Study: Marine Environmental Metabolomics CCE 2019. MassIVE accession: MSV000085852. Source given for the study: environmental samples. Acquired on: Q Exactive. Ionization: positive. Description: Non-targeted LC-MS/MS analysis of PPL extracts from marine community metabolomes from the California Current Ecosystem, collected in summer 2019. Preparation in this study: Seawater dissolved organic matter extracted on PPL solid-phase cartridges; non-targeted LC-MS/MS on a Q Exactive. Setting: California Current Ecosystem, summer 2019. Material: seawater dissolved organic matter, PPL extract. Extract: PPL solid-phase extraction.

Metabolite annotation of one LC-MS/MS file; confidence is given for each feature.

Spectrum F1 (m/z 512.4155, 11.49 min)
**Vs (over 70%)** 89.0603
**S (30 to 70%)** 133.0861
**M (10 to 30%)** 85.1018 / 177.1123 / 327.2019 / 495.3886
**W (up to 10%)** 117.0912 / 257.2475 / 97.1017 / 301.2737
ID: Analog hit: Polidocanol | CCCCCCCCCCCCOCCOCCOCCOCCOCCOCCOCCOCCOCCO | [M+NH4]+ | delta -88.0524 | -C4H8O2. So [M+NH4]+ of C26H54O8. Treat the relationship as a lead only.
Peak assignments: 327.2019 C14H31O8+ (loss of C12H27N) | 257.2475 C16H33O2+ | 177.1123 C8H17O4+ | 117.0912 C6H13O2+ | 97.1017 C7H13+ | 89.0603 C4H9O2+ | 85.1018 C6H13+

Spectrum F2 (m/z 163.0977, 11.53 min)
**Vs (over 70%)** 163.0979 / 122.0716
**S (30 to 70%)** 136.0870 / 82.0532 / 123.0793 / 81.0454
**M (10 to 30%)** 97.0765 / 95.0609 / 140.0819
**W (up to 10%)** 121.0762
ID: The ion is C8H11N4+. (p = 1.00).
Peak assignments: 163.0979 C8H11N4+ precursor | 136.0870 C7H10N3+ (loss of HCN) | 123.0793 C6H9N3+• | 122.0716 C6H8N3+ (loss of C2H3N) | 121.0762 C7H9N2+ (loss of CH2N2) | 97.0765 C5H9N2+ (loss of C3H2N2) | 95.0609 C5H7N2+ (loss of C3H4N2) | 81.0454 C4H5N2+ (loss of C4H6N2)

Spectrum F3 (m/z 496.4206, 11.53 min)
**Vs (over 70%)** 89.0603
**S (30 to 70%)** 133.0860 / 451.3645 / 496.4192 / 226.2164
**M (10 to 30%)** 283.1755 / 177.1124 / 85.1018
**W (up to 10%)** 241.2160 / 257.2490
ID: The ion is C26H58NO7+. Likely class: Organooxygen compounds. (p = 0.99).
Peak assignments: 496.4192 C26H58NO7+ precursor | 451.3645 C24H51O7+ (loss of C2H7N) | 283.1755 C12H27O7+ | 257.2490 C16H33O2+ | 241.2160 C15H29O2+ | 226.2164 C14H28NO+ | 85.1018 C6H13+

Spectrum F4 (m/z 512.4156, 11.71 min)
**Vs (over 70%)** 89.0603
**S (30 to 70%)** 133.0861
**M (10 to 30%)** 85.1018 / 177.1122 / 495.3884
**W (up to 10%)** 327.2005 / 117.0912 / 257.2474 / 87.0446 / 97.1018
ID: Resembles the [M+NH4]+ spectrum of Polidocanol (CCCCCCCCCCCCOCCOCCOCCOCCOCCOCCOCCOCCOCCO, m/z 600.4681); the precursor differs by -C4H8O2. That gives C26H54O8 ([M+NH4]+). The link is tentative.
Peak assignments: 257.2474 C16H33O2+ | 177.1122 C8H17O4+ | 117.0912 C6H13O2+ | 97.1018 C7H13+ | 89.0603 C4H9O2+ | 87.0446 C4H7O2+ | 85.1018 C6H13+

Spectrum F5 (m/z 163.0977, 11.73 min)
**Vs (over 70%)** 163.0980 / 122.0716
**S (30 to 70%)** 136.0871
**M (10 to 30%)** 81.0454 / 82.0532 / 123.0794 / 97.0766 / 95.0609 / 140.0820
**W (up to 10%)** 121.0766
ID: The ion is C8H11N4+. (p = 1.00).
Peak assignments: 163.0980 C8H11N4+ precursor | 136.0871 C7H10N3+ (loss of HCN) | 123.0794 C6H9N3+• | 122.0716 C6H8N3+ (loss of C2H3N) | 121.0766 C7H9N2+ (loss of CH2N2) | 97.0766 C5H9N2+ (loss of C3H2N2) | 95.0609 C5H7N2+ (loss of C3H4N2) | 81.0454 C4H5N2+ (loss of C4H6N2)
